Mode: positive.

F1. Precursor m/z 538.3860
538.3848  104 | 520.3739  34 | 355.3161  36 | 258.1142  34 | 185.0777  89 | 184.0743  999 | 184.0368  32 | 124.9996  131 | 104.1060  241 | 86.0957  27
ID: Level 3: LPC 19:0 | C27H56NO7P | [M+H]+. Branching and the place of the chain on the backbone are not determined. Eluted at 4.7 min.
Peak assignments: 538.3848 = C27H57NO7P+ (precursor); 184.0743 = C5H15NO4P+; 124.9996 = C2H6O4P+; 104.1060 = C5H14NO+

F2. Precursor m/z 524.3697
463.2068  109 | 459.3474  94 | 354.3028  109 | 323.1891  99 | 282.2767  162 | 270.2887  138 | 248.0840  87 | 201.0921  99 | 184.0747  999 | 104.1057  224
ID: [M+H]+ of LPC 18:0, C26H54NO7P (rule-based lipid annotation). The spectrum gives chain length, not branching or attachment site. Eluted at 5.2 min.
Peak assignments: 354.3028 = C21H40NO3+; 201.0921 = C13H13O2+

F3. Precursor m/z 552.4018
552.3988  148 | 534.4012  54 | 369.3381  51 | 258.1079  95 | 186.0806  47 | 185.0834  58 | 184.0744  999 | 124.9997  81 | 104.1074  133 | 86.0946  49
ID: LPC 20:0, C28H58NO7P, [M+H]+; lysophosphatidylcholine by its class-specific fragments. Eluted at 5.2 min.
Peak assignments: 552.3988 = C28H59NO7P+ (precursor); 369.3381 = C23H45O3+; 184.0744 = C5H15NO4P+; 124.9997 = C2H6O4P+; 104.1074 = C5H14NO+

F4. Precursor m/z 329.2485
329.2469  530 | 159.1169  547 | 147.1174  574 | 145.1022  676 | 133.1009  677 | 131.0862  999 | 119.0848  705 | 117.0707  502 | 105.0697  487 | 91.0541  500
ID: C22H32O2, [M+H]+: FA 22:6 or an isomer (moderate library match). Eluted at 5.4 min.
Peak assignments: 329.2469 = C22H33O2+ (precursor); 159.1169 = C12H15+; 147.1174 = C11H15+; 145.1022 = C11H13+; 133.1009 = C10H13+; 131.0862 = C10H11+; 119.0848 = C9H11+; 117.0707 = C9H9+; 105.0697 = C8H9+; 91.0541 = C7H7+

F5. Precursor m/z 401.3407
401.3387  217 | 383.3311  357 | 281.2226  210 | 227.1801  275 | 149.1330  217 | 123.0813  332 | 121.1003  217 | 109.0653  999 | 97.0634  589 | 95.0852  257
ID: Likely formula C27H44O2 ([M+H]+, ion C27H45O2+). Likely class: Steroids and steroid derivatives. Eluted at 5.8 min.
Possible structures for C27H44O2 [M+H]+ (probability): CC(C)CC(O)CC(C)C1CCC2C3CCC4=CC(=O)CCC4(C)C3CCC12C, p=0.20; CC(C)CCCC(C)C1(O)CCC2C3CCC4=CC(=O)CCC4(C)C3CCC21C, p=0.06; CC(C)CCC(O)C(C)C1CCC2C3CCC4=CC(=O)CCC4(C)C3CCC12C, p=0.05; CC(C)C(O)CCC(C)C1CCC2C3CCC4=CC(=O)CCC4(C)C3CCC12C (in silico), p=0.03; CC(C)CCCC(C)(O)C1CCC2C3CC=C4CC(=O)CCC4(C)C3CCC21C (in silico), p=0.03; none of these, p=0.63
Peak assignments: 401.3387 = C27H45O2+ (precursor); 383.3311 = C27H43O+; 227.1801 = C17H23+; 149.1330 = C11H17+; 123.0813 = C8H11O+; 121.1003 = C9H13+; 109.0653 = C7H9O+; 95.0852 = C7H11+

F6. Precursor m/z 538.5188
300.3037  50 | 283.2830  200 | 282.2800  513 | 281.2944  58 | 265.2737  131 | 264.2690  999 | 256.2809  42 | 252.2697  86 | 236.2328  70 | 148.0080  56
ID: Lipid: Cer 18:1;O2/16:0 (C34H67NO3, [M+H]+). Eluted at 7.5 min.
Peak assignments: 282.2800 = C18H36NO+; 264.2690 = C18H34N+; 252.2697 = C17H34N+

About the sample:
Species: Mus musculus
Instrument: impact
Run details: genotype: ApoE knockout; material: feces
Study: ApoE-Knockout Mice Hypoxia Antibiotics
